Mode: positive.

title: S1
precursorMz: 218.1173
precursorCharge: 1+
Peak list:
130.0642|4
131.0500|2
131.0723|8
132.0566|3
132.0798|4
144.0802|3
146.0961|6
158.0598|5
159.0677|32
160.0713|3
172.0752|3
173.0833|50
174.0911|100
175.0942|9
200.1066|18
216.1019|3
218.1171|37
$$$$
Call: Level 3: related to the [M]+ ion of Pycnarrhine, COc1cc2c(cc1O)C=[N+](C)CC2, with +C2H2 (+26.0157 Da). (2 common, 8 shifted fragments) Ion formula C13H16NO2+. The scaffold is a hypothesis. Retention time: 3.0 min.
Peaks:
130.0642: C9H8N+
131.0500: C9H7O+
132.0798: C9H10N+
144.0802: C10H10N+
146.0961: C10H12N+
158.0598: C10H8NO+
159.0677: C10H9NO+•
172.0752: C11H10NO+
173.0833: C11H11NO+•
174.0911: C11H12NO+
218.1171: precursor

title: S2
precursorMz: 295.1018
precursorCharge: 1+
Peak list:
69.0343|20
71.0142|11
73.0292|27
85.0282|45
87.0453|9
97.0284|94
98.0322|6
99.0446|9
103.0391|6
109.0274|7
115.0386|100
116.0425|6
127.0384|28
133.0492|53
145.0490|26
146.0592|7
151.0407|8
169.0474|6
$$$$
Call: Composition C11H19O9+; not identified further. Estimated probability 1.00. Retention time: 3.0 min.
Peaks:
69.0343: C4H5O+
73.0292: C3H5O2+
85.0282: C4H5O2+
97.0284: C5H5O2+
99.0446: C5H7O2+
103.0391: C4H7O3+
109.0274: C6H5O2+
115.0386: C5H7O3+
127.0384: C6H7O3+
133.0492: C5H9O4+
145.0490: C6H9O4+

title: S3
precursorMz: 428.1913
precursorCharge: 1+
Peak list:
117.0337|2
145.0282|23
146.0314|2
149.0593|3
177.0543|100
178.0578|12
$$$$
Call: Composition C20H30NO9+; not identified further. Estimated probability 0.94. Retention time: 3.0 min.
Peaks:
145.0282: C9H5O2+
177.0543: C10H9O3+

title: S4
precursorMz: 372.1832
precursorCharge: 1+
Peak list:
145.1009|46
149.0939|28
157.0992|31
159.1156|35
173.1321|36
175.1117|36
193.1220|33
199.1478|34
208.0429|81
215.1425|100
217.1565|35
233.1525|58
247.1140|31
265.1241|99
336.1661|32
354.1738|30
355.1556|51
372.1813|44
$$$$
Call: Composition C18H30NO5S+; not identified further. Estimated probability 0.96. Retention time: 3.0 min.
Peaks:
145.1009: C11H13+
159.1156: C12H15+
173.1321: C13H17+
175.1117: C12H15O+
193.1220: C12H17O2+
199.1478: C15H19+
215.1425: C15H19O+
233.1525: C15H21O2+
247.1140: C15H19OS+
354.1738: C18H28NO4S+
355.1556: C18H27O5S+
372.1813: precursor

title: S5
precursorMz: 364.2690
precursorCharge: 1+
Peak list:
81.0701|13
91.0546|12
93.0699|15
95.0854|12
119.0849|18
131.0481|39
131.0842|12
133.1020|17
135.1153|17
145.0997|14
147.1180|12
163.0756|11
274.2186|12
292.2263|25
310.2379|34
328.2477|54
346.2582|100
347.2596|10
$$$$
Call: Likely formula C18H37NO6 ([M+H]+, ion C18H38NO6+). Estimated probability 0.98. Retention time: 3.1 min.
Ranked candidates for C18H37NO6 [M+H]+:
OCCCC(O)CCCCCCCCC(O)C1NC(CO)C(O)C1O: 23%
OCCCC(O)C(O)CCCCCCCCC1NC(CO)C(O)C1O: 3%
OCCCCC(O)CCC(O)CCCCCC1NC(CO)C(O)C1O (in silico): 3%
OCCCCC(O)CCCCCCCC(O)C1NC(CO)C(O)C1O (in silico): 3%
other: 68%
Peaks:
81.0701: C6H9+
91.0546: C7H7+
93.0699: C7H9+
95.0854: C7H11+
119.0849: C9H11+
131.0481: C9H7O+
133.1020: C10H13+
163.0756: C10H11O2+
292.2263: C18H30NO2+
310.2379: C18H32NO3+
328.2477: C18H34NO4+
346.2582: C18H36NO5+

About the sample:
Source given for the study: food metagenome
Instrument: maXis
Method: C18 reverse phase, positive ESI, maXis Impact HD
Material: food
Extract: ethanol-water
Study: GFOP - Food - Plate1-26;28
Keywords: Food, Global FoodOmics, GFOP, Beverage
